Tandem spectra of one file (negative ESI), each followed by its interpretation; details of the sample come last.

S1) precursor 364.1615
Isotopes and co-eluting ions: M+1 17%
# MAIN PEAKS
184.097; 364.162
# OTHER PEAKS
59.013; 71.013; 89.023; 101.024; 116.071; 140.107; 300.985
Ion C15H26NO9-, likely [M-H]- of C15H27NO9; structure open. tR 319 s. Energy setting: 40.

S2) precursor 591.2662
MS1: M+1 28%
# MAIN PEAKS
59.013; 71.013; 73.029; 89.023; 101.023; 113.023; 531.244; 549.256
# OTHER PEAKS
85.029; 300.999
The ion is C27H43O14-. tR 317 s. Energy setting: 40.

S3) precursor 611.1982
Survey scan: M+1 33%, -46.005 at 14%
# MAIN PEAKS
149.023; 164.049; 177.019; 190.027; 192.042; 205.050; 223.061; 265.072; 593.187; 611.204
The ion is C28H35O15-. tR 319 s. Energy setting: 40.

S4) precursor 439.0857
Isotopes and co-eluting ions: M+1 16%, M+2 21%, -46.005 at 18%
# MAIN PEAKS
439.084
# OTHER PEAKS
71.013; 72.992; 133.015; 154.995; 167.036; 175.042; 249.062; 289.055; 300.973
The ion is C17H20NaO12-. This ion alone may not settle the call. tR 318 s. Energy setting: 40.

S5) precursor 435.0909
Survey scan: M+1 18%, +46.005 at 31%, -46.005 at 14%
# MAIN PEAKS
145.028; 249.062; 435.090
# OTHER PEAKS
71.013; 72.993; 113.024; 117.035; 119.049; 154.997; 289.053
The ion is C18H20NaO11-. This ion alone may not settle the call. tR 318 s. Energy setting: 40.

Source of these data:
Organism: Triticum aestivum
Mass spectrometer: Thermo Q Exactive HF-X Orbitrap
Preparation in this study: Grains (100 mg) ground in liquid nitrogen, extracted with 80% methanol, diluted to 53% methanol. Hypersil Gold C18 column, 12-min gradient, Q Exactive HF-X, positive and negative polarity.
Strain: Zhoumai 22
Extract: 80% methanol
Material: grain
Method: negative polarity, C18
This injection: cultivar: ZM22
Dataset: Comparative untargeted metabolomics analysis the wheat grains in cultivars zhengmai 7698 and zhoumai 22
